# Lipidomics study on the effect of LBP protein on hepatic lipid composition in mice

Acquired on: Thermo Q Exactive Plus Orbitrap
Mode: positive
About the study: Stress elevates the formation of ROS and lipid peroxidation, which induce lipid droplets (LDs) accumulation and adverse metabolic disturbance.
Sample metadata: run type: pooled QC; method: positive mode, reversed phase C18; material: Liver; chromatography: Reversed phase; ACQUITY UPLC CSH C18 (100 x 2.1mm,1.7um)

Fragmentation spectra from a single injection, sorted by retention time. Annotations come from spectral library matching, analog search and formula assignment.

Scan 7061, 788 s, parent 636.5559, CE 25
618.617 : 100, 339.288 : 33, 337.273 : 30, 601.518 : 24, 284.294 : 21, 266.283 : 9, 95.086 : 7 C7H11+, 270.279 : 6 C17H36NO+, 600.610 : 6, 302.305 : 6 C18H40NO2+, 81.070 : 5 C6H9+, 97.101 : 5 C7H13+, 109.101 : 4 C8H13+, 262.253 : 4 C18H32N+, 83.086 : 4, 264.268 : 4, 123.117 : 3, 263.260 : 3, 252.269 : 3, 301.231 : 3, 352.358 : 2, 288.289 : 2
What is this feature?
diacylglycerol; DG 18:1_18:2; C39H70O5; [M+NH4]+.

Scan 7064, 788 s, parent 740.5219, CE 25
599.503 : 100 C39H67O4+, 313.273 : 64, 467.372 : 45, 672.561 : 23, 95.086 : 20 C7H11+, 551.503 : 17 C35H67O4+, 109.101 : 16 C8H13+, 439.339 : 16, 81.070 : 12 C6H9+, 239.236 : 10, 579.531 : 9, 83.086 : 8 C6H11+, 301.240 : 8, 97.101 : 8 C7H13+, 203.178 : 8, 119.085 : 7 C9H11+, 123.117 : 7 C9H15+, 599.400 : 6, 102.127 : 6 C6H16N+, 91.055 : 6 C7H7+, 577.511 : 5, 105.070 : 5 C8H9+
Best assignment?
Ion formula C41H75NO8P+; adduct and structure open. Class: Glycerophospholipids. Estimated probability 0.99.

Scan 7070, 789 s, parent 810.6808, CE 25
184.073 : 100 C9H12O4+•, 264.268 : 90, 630.618 : 35 C42H80NO2+, 252.268 : 13, 648.628 : 9 C42H82NO3+, 632.634 : 8 C42H82NO2+, 282.278 : 7, 618.618 : 6 C41H80NO2+, 86.097 : 4, 384.382 : 4, 419.351 : 2, 125.000 : 2, 366.371 : 2, 81.070 : 2, 95.086 : 2 C7H11+, 135.117 : 2 C10H15+, 121.101 : 2 C9H13+, 669.616 : 2, 266.284 : 2 C18H36N+, 247.241 : 1, 109.101 : 1 C8H13+, 93.070 : 1 C7H9+
What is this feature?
[M+H]+ of HexCer 18:1;O2/24:1, C48H91NO8; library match, given at the level the spectrum supports. Double-bond positions are not determined. Class: hexosylceramide.

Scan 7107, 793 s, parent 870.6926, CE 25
184.073 : 100 C5H15NO4P+, 870.695 : 7 C50H97NO8P+ (precursor), 86.097 : 4, 125.000 : 2
What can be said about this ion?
Likely formula C50H96NO8P ([M+H]+, ion C50H97NO8P+). Class: Glycerophospholipids. Estimated probability 0.98.

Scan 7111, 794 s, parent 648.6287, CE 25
264.268 : 100, 282.279 : 14 C18H36NO+, 630.618 : 11 C42H80NO2+ (loss of H2O), 252.268 : 10 C17H34N+, 612.607 : 4 C42H78NO+ (loss of 2 H2O), 600.607 : 2
What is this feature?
Cer 18:1;O2/24:1, C42H81NO3, [M+H]+; ceramide by its class-specific fragments.

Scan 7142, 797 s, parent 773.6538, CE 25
632.633 : 100 C42H82NO2+, 614.623 : 89 C42H80NO+, 264.268 : 45 C18H34N+, 392.388 : 19 C26H50NO+, 184.073 : 11 C5H15NO4P+, 712.600 : 5 C42H83NO5P+ (loss of C2H7NO), 755.645 : 3, 121.101 : 3, 81.070 : 3, 95.086 : 2, 97.102 : 2, 368.388 : 2, 135.117 : 2, 83.086 : 2, 109.102 : 2, 93.070 : 2, 79.055 : 2, 111.117 : 1, 107.085 : 1, 247.241 : 1, 158.151 : 1
Identity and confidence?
Ion formula C44H90N2O6P+; adduct and structure open. Class: Organic phosphoric acids and derivatives. Estimated probability 1.00.

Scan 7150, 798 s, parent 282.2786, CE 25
282.278 : 100 C18H36NO+ (precursor), 264.268 : 6 C18H34N+ (loss of H2O), 252.269 : 5 C17H34N+ (loss of CH2O), 247.242 : 4 C18H31+ (loss of H2O + NH3), 97.101 : 3 C7H13+, 265.251 : 3, 83.086 : 3 C6H11+, 81.070 : 3 C6H9+, 95.086 : 3 C7H11+, 121.101 : 2 C9H13+, 109.101 : 2 C8H13+, 135.117 : 2 C10H15+, 149.132 : 2 C11H17+, 128.107 : 1 C7H14NO+, 111.117 : 1 C8H15+, 123.117 : 1 C9H15+, 107.085 : 1 C8H11+, 86.060 : 1 C4H8NO+, 163.148 : 1, 114.091 : 1 C6H12NO+, 93.070 : 1 C7H9+, 125.132 : 1 C9H17+
Annotation?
Ion formula C18H36NO+; adduct and structure open. Estimated probability 1.00.

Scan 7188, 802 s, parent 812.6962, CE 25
264.268 : 100, 632.633 : 16 C42H82NO2+, 794.685 : 10 C48H92NO7+ (loss of H2O), 282.278 : 10, 252.268 : 9, 614.622 : 8 C42H80NO+, 616.638 : 3, 368.388 : 3, 602.622 : 2, 184.073 : 1
Identity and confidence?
Head-group and chain ions give hexosylceramide: HexCer 18:1;O2/24:0, C48H93NO8, [M+H]+.

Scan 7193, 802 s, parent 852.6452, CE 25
711.628 : 100 C47H83O4+, 425.398 : 49 C27H53O3+, 669.634 : 33 C42H86O3P+, 793.627 : 31, 95.086 : 9 C7H11+, 184.073 : 8 C5H15NO4P+, 579.529 : 8, 203.179 : 7 C15H23+, 81.070 : 7 C6H9+, 109.101 : 6 C8H13+, 119.086 : 5 C9H11+, 86.097 : 5 C5H12N+, 330.280 : 4 C22H36NO+, 91.055 : 4 C7H7+, 85.102 : 4 C6H13+, 668.630 : 4, 83.086 : 4, 146.981 : 4, 97.101 : 4, 133.101 : 4, 93.070 : 3, 578.524 : 3
Best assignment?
Ion formula C49H91NO8P+; adduct and structure open. Class: Glycerophospholipids. Estimated probability 0.99.

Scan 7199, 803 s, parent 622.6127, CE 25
264.268 : 100 C18H34N+, 282.279 : 14 C18H36NO+, 252.268 : 10 C17H34N+, 604.603 : 9 C40H78NO2+ (loss of H2O), 586.591 : 4, 250.253 : 4, 301.221 : 2, 574.590 : 2, 340.357 : 1, 143.016 : 1
Best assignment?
ceramide; Cer 18:1;O2/22:0; C40H79NO3; [M+H]+. Double-bond positions are not determined.

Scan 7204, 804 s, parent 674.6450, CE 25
264.268 : 100 C18H34N+, 262.252 : 38 C18H32N+, 656.633 : 18 C44H82NO2+ (loss of H2O), 290.283 : 18, 282.278 : 13, 292.299 : 11 C20H38N+, 252.268 : 7 C17H34N+, 638.623 : 6 C44H80NO+ (loss of 2 H2O), 280.263 : 6, 250.253 : 4, 301.224 : 3, 308.293 : 2, 626.622 : 2, 88.112 : 2, 310.309 : 2, 278.283 : 2, 280.297 : 1, 656.512 : 1, 121.101 : 1
Annotation?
Cer 44:3;O2, C44H83NO3, [M+H]+; ceramide by its class-specific fragments.

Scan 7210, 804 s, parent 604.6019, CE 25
264.268 : 100 C18H34N+, 282.279 : 16 C18H36NO+, 252.268 : 11 C17H34N+, 604.603 : 10 C40H78NO2+ (precursor), 586.591 : 3, 250.252 : 3, 340.357 : 2, 574.589 : 2, 236.237 : 2
Annotation?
Ion formula C40H78NO2+; adduct and structure open. Class: Sphingolipids. Estimated probability 1.00.

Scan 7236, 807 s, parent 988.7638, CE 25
264.268 : 100 C18H34N+, 646.649 : 38 C43H84NO2+, 282.278 : 14, 628.639 : 14 C43H82NO+, 278.284 : 12 C19H36N+, 970.754 : 11 C55H104NO12+ (loss of H2O), 252.268 : 9 C17H34N+, 102.128 : 8 C6H16N+, 292.299 : 6 C20H38N+, 988.753 : 4, 616.638 : 4, 630.657 : 2, 382.402 : 2, 95.086 : 2, 808.702 : 2, 81.070 : 2, 296.294 : 2, 121.101 : 1, 88.112 : 1, 266.282 : 1, 93.070 : 1, 109.101 : 1
What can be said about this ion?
Likely formula C55H105NO13 ([M+H]+, ion C55H106NO13+). Class: Sphingolipids. Estimated probability 0.99.

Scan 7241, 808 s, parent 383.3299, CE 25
383.330 : 100 C27H43O+ (precursor), 81.070 : 4 C6H9+, 247.241 : 2, 163.148 : 1 C12H19+, 95.086 : 1 C7H11+, 109.101 : 1 C8H13+, 144.900 : 1, 175.112 : 1 C12H15O+, 110.942 : 1, 154.172 : 1
Best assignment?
Ion formula C27H43O+; adduct and structure open. Class: Steroids and steroid derivatives. Estimated probability 1.00.
Chance of each structure: 48% 3,5-cholestadien-7-one, CC(C)CCCC(C)C1CCC2C3C(=O)C=C4C=CCCC4(C)C3CCC12C as [M+H]+; 14% CC(C)CCCC(C)C1CCC2C3=CC=C4CC(=O)CCC4(C)C3CCC21C as [M+H]+; 7% 7-Oxocholesterol, CC(C)CCCC(C)C1CCC2C3C(=O)C=C4CC(O)CCC4(C)C3CCC12C as [M+H-H2O]+; 4% CC(C)CCCC(C)C1CCC2C3C(C=O)=C4C=CCCC4(C)C3CCC12C as [M+H]+; 27% not listed

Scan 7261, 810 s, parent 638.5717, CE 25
339.288 : 100, 603.533 : 95 C39H71O4+ (loss of H2O + NH3), 341.304 : 42 C21H41O3+, 337.272 : 42, 620.630 : 23, 81.070 : 14 C6H9+, 95.086 : 12 C7H11+, 109.102 : 8 C8H13+, 121.101 : 7 C9H13+, 340.292 : 7, 83.086 : 7 C6H11+, 85.101 : 7 C6H13+, 97.101 : 7 C7H13+, 621.542 : 7, 301.212 : 6, 102.128 : 6 C6H16N+, 123.117 : 6 C9H15+, 135.117 : 6 C10H15+, 264.270 : 5, 265.252 : 5, 351.252 : 5, 301.244 : 4
Best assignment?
Level 3: DG 36:2 | C39H72O5 | [M+NH4]+.

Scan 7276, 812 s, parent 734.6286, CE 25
437.362 : 100 C27H49O4+, 463.377 : 95 C29H51O4+, 573.486 : 77, 184.073 : 47, 127.112 : 21 C8H15O+, 81.069 : 20 C6H9+, 491.409 : 19 C31H55O4+, 95.085 : 17, 435.347 : 16 C27H47O4+, 545.455 : 16 C35H61O4+, 263.236 : 13, 601.518 : 13 C39H69O4+, 109.101 : 12 C8H13+, 519.439 : 11, 121.101 : 10 C9H13+, 123.117 : 9 C9H15+, 135.117 : 8 C10H15+, 83.085 : 8 C6H11+, 237.221 : 7 C16H29O+, 517.422 : 7, 97.101 : 6 C7H13+, 137.132 : 5 C10H17+
Identity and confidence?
Level 3: TG 42:3 | C45H80O6 | [M+NH4]+.

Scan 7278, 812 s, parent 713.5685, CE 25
713.568 : 100 C43H78NaO6+ (precursor), 457.328 : 7 C27H46NaO4+, 597.485 : 6 C37H66NaO4+, 575.502 : 6, 435.346 : 5 C25H48NaO4+, 411.347 : 4, 433.328 : 4 C25H46NaO4+, 99.081 : 2 C6H11O+, 81.070 : 1 C6H9+, 95.086 : 1 C7H11+, 109.101 : 1 C8H13+, 88.113 : 1, 429.373 : 1 C29H49O2+, 303.230 : 1 C18H32NaO2+, 163.075 : 1 C10H11O2+, 263.237 : 1 C18H31O+, 123.117 : 1 C9H15+, 83.086 : 1 C6H11+, 301.236 : 1
Annotation?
Likely formula C43H78O6 ([M+Na]+, ion C43H78NaO6+). Class: Glycerolipids. Estimated probability 0.94.

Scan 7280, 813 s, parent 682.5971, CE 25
409.330 : 100 C25H45O4+, 383.315 : 65, 577.518 : 59 C37H69O4+, 95.086 : 10 C7H11+, 265.252 : 9, 109.101 : 7 C8H13+, 81.070 : 7 C6H9+, 337.273 : 6, 239.237 : 6 C16H31O+, 97.101 : 6 C7H13+, 83.086 : 5 C6H11+, 135.117 : 4 C10H15+, 123.117 : 4, 121.101 : 4, 682.596 : 3 C41H80NO6+ (precursor), 85.102 : 3, 111.117 : 2, 247.242 : 2, 149.132 : 2, 439.377 : 2, 609.397 : 2, 137.132 : 2
Best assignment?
Likely formula C41H76O6 ([M+NH4]+, ion C41H80NO6+). Class: Glycerolipids. Estimated probability 0.99.

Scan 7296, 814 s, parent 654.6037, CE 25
355.320 : 100, 339.288 : 96, 619.565 : 90 C40H75O4+ (loss of H2O + NH3), 341.304 : 19, 353.304 : 17, 95.086 : 12 C7H11+, 109.101 : 9 C8H13+, 97.102 : 8 C7H13+, 83.086 : 8 C6H11+, 286.274 : 8 C17H36NO2+, 81.070 : 7 C6H9+, 265.251 : 6, 85.102 : 5 C6H13+, 636.629 : 5, 123.117 : 4 C9H15+, 121.101 : 4 C9H13+, 111.117 : 4 C8H15+, 135.116 : 4, 149.132 : 3, 137.132 : 3, 151.148 : 2, 281.283 : 2
Which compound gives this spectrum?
Lipid: DG 18:1_19:0 (C40H76O5, [M+NH4]+). Chain lengths come from the fragments; sn-positions and double-bond positions are open.

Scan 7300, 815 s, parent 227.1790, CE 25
227.179 : 100 C17H23+ (precursor), 157.101 : 36 C12H13+ (loss of C5H10), 171.116 : 29 C13H15+ (loss of C4H8), 185.132 : 10 C14H17+ (loss of C3H6), 145.101 : 8 C11H13+ (loss of C6H10), 143.085 : 4 C11H11+ (loss of C6H12), 159.116 : 3 C12H15+ (loss of C5H8), 119.085 : 3 C9H11+, 212.154 : 3, 83.086 : 2 C6H11+, 133.101 : 2 C10H13+ (loss of C7H10), 199.148 : 1, 131.086 : 1, 147.117 : 1, 105.070 : 1, 198.139 : 1, 95.086 : 1, 107.086 : 1, 81.070 : 1, 156.093 : 1, 97.101 : 1, 121.101 : 1
What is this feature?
Ion formula C17H23+; adduct and structure open. Estimated probability 1.00.
Chance of each structure for C17H24O [M+H-H2O]+: 20% 1,1,4a,6-tetramethyl-3,4,9,9a-tetrahydro-2H-fluoren-9-ol, Cc1ccc2c(c1)C1(C)CCCC(C)(C)C1C2O; 4% 1,4a,7-trimethyl-2,3,4,9,10,10a-hexahydrophenanthren-1-ol, Cc1ccc2c(c1)CCC1C(C)(O)CCCC21C; 4% 1,4a,6-trimethyl-2,3,4,9,10,10a-hexahydrophenanthren-1-ol, Cc1ccc2c(c1)C1(C)CCCC(C)(O)C1CC2; 3% Cc1ccc2c(c1)CCC(C)(O)CCC1(C)CC21; 3% 1,1,4a,9-tetramethyl-2,3,4,9a-tetrahydrofluoren-9-ol, CC1(C)CCCC2(C)c3ccccc3C(C)(O)C12; 66% not listed

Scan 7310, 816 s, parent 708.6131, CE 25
435.346 : 100, 411.346 : 80, 575.502 : 76, 409.330 : 54, 99.081 : 18 C6H11O+, 603.534 : 18 C39H71O4+, 95.086 : 14 C7H11+, 81.070 : 12 C6H9+, 263.237 : 9 C18H31O+, 109.101 : 8 C8H13+, 239.236 : 7, 83.086 : 6 C6H11+, 265.251 : 6, 123.117 : 6 C9H15+, 97.101 : 5 C7H13+, 121.102 : 4 C9H13+, 135.117 : 4 C10H15+, 421.329 : 4, 245.226 : 4, 137.133 : 3, 547.469 : 3, 463.377 : 3
Annotation?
[M+NH4]+ of TG 40:2, C43H78O6 (rule-based lipid annotation). Sum composition; the individual chains are not resolved.

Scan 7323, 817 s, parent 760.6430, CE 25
463.377 : 100 C29H51O4+, 184.073 : 53, 599.503 : 47 C39H67O4+, 127.112 : 15 C8H15O+, 81.070 : 10 C6H9+, 95.086 : 10 C7H11+, 109.101 : 8 C8H13+, 263.236 : 8 C18H31O+, 123.117 : 5 C9H15+, 121.101 : 4, 245.226 : 4, 337.273 : 3, 135.117 : 3, 147.117 : 3, 137.132 : 3, 201.148 : 3, 149.132 : 3, 93.070 : 3, 163.148 : 3, 83.086 : 2, 185.076 : 2, 161.132 : 2
Best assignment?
[M+NH4]+ of TG 44:4, C47H82O6 (rule-based lipid annotation).

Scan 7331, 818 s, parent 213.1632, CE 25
213.163 : 100 C16H21+ (precursor), 157.101 : 28 C12H13+ (loss of C4H8), 171.116 : 15 C13H15+ (loss of C3H6), 143.085 : 9 C11H11+ (loss of C5H10), 93.070 : 4 C7H9+, 119.086 : 4 C9H11+ (loss of C7H10), 185.132 : 4 C14H17+ (loss of C2H4), 198.140 : 4 C15H18+•, 133.101 : 3 C10H13+ (loss of C6H8), 145.101 : 3 C11H13+ (loss of C5H8), 105.070 : 2 C8H9+, 121.101 : 2 C9H13+ (loss of C7H8), 107.086 : 2 C8H11+, 131.085 : 2 C10H11+ (loss of C6H10), 81.070 : 1 C6H9+, 158.109 : 1, 184.125 : 1, 156.093 : 1, 159.117 : 1, 129.069 : 1, 95.086 : 1, 83.086 : 1
Which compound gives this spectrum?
Ion formula C16H21+; adduct and structure open. Estimated probability 1.00.

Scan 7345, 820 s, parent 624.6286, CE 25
606.617 : 100 C40H80NO2+ (loss of H2O), 284.294 : 28, 340.357 : 16, 266.284 : 14, 624.628 : 10 C40H82NO3+ (precursor), 302.305 : 7 C18H40NO2+, 588.607 : 6 C40H78NO+ (loss of 2 H2O), 95.086 : 3 C7H11+, 81.070 : 2, 109.101 : 2 C8H13+, 97.101 : 1 C7H13+, 83.086 : 1, 265.271 : 1, 254.284 : 1 C17H36N+, 123.116 : 1 C9H15+
Annotation?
Cer 40:0;O2, C40H81NO3, [M+H]+ (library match). Compound class: ceramide.

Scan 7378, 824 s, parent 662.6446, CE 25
264.268 : 100, 282.278 : 15, 644.634 : 13 C43H82NO2+ (loss of H2O), 278.283 : 10, 252.268 : 9 C17H34N+, 341.304 : 8, 626.622 : 5, 614.622 : 2, 495.265 : 2, 95.086 : 2, 551.328 : 2, 81.070 : 1, 296.295 : 1, 266.283 : 1, 121.101 : 1, 203.179 : 1, 269.225 : 1, 287.236 : 1
Identity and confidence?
ceramide; Cer 18:1;O2/25:1; C43H83NO3; [M+H]+.
